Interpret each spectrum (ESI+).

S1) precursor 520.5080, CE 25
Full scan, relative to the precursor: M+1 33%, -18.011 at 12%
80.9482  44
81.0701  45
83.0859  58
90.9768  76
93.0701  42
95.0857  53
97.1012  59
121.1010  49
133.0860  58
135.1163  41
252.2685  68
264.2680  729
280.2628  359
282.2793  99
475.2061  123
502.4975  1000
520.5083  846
Level 3: Cer 18:1;O2/16:0 | C34H67NO3 | [M+H-H2O]+. Double-bond positions are not determined. Retention time: 241 s.
Peak assignments: m/z 81.0701 C6H9+; m/z 83.0859 C6H11+; m/z 93.0701 C7H9+; m/z 95.0857 C7H11+; m/z 97.1012 C7H13+; m/z 121.1010 C9H13+; m/z 135.1163 C10H15+; m/z 252.2685 C17H34N+; m/z 264.2680 C18H34N+; m/z 280.2628 C18H34NO+; m/z 282.2793 C18H36NO+; m/z 502.4975 C34H64NO+ loss of H2O; m/z 520.5083 precursor

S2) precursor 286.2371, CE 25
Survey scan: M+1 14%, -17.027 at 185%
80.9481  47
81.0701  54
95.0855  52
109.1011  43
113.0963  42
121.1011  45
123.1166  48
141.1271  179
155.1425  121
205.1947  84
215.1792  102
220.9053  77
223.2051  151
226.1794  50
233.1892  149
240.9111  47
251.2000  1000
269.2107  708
Ion C16H32NO3+, likely [M+NH4]+ of C16H28O3; structure open. Estimated probability 0.85. Retention time: 242 s.
Peak assignments: m/z 81.0701 C6H9+; m/z 95.0855 C7H11+ loss of C9H21NO3; m/z 109.1011 C8H13+ loss of C8H19NO3; m/z 113.0963 C7H13O+ loss of C9H19NO2; m/z 121.1011 C9H13+ loss of C7H19NO3; m/z 123.1166 C9H15+ loss of C7H17NO3; m/z 141.1271 C9H17O+ loss of C7H15NO2; m/z 155.1425 C10H19O+ loss of C6H13NO2; m/z 205.1947 C15H25+ loss of CH7NO3; m/z 215.1792 C16H23+ loss of H9NO3; m/z 223.2051 C15H27O+ loss of CH5NO2; m/z 226.1794 C13H24NO2+ loss of C3H8O; m/z 233.1892 C16H25O+ loss of 2 H2O + NH3; m/z 251.2000 C16H27O2+ loss of H2O + NH3; m/z 269.2107 C16H29O3+ loss of NH3

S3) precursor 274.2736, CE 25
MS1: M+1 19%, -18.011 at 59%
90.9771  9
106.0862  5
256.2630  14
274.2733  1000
Composition C16H36NO2+; not identified further. Estimated probability 1.00. Retention time: 244 s.
Peak assignments: m/z 106.0862 C4H12NO2+ loss of C12H24; m/z 256.2630 C16H34NO+ loss of H2O; m/z 274.2733 precursor
Chance of each structure: Palmitic acid, CCCCCCCCCCCCCCCC(=O)O as [M+NH4]+ 0.30; Lauryldiethanolamine, CCCCCCCCCCCCN(CCO)CCO as [M+H]+ 0.05; something else 0.65

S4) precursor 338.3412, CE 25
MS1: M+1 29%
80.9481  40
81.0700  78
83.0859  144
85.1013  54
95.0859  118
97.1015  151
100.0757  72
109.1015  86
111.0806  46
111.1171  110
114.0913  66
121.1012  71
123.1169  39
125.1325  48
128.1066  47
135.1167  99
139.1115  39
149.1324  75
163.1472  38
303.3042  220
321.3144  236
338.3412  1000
Ion C22H44NO+, likely [M+H]+ of C22H43NO; structure open. Estimated probability 0.96. Retention time: 244 s.
Peak assignments: m/z 81.0700 C6H9+; m/z 83.0859 C6H11+; m/z 85.1013 C6H13+; m/z 95.0859 C7H11+; m/z 97.1015 C7H13+; m/z 100.0757 C5H10NO+; m/z 109.1015 C8H13+; m/z 111.0806 C7H11O+; m/z 111.1171 C8H15+; m/z 114.0913 C6H12NO+; m/z 121.1012 C9H13+; m/z 123.1169 C9H15+; m/z 125.1325 C9H17+; m/z 128.1066 C7H14NO+; m/z 135.1167 C10H15+; m/z 139.1115 C9H15O+ loss of C13H29N; m/z 149.1324 C11H17+ loss of C11H27NO; m/z 303.3042 C22H39+ loss of H2O + NH3; m/z 321.3144 C22H41O+ loss of NH3; m/z 338.3412 precursor

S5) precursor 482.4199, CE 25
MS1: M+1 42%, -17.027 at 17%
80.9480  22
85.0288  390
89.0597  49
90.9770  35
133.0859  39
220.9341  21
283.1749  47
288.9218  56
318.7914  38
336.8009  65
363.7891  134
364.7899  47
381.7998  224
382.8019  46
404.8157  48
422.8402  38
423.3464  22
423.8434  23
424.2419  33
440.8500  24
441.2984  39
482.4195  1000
Lipid: CAR 22:1 (C29H55NO4, [M+H]+). Retention time: 245 s.
Peak assignments: m/z 85.0288 C4H5O2+; m/z 423.3464 C26H47O4+ loss of C3H9N; m/z 482.4195 precursor

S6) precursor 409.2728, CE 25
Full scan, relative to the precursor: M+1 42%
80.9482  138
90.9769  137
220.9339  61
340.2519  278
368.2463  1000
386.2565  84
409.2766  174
Unknown. Retention time: 245 s.

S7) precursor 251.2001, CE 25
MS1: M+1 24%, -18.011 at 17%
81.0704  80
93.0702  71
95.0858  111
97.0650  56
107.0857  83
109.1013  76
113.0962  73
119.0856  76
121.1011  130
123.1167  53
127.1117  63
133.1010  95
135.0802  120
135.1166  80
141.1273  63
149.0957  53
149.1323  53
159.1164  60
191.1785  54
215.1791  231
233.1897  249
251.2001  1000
Composition C16H27O2+; not identified further. Estimated probability 1.00. Retention time: 245 s.
Peak assignments: m/z 81.0704 C6H9+ loss of C10H18O2; m/z 93.0702 C7H9+ loss of C9H18O2; m/z 95.0858 C7H11+ loss of C9H16O2; m/z 97.0650 C6H9O+ loss of C10H18O; m/z 107.0857 C8H11+ loss of C8H16O2; m/z 109.1013 C8H13+ loss of C8H14O2; m/z 113.0962 C7H13O+ loss of C9H14O; m/z 119.0856 C9H11+ loss of C7H16O2; m/z 121.1011 C9H13+ loss of C7H14O2; m/z 123.1167 C9H15+ loss of C7H12O2; m/z 127.1117 C8H15O+ loss of C8H12O; m/z 133.1010 C10H13+ loss of C6H14O2; m/z 135.0802 C9H11O+ loss of C7H16O; m/z 135.1166 C10H15+ loss of C6H12O2; m/z 141.1273 C9H17O+ loss of C7H10O; m/z 149.0957 C10H13O+ loss of C6H14O; m/z 149.1323 C11H17+ loss of C5H10O2; m/z 215.1791 C16H23+ loss of 2 H2O; m/z 233.1897 C16H25O+ loss of H2O; m/z 251.2001 precursor

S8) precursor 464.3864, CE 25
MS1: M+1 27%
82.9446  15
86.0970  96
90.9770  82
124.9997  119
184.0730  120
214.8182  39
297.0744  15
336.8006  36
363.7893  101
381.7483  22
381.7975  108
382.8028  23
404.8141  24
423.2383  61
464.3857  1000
Unknown. Retention time: 246 s.

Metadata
Source: Homo sapiens
Instrument: ABI Sciex 6600 TripleTOF
Sample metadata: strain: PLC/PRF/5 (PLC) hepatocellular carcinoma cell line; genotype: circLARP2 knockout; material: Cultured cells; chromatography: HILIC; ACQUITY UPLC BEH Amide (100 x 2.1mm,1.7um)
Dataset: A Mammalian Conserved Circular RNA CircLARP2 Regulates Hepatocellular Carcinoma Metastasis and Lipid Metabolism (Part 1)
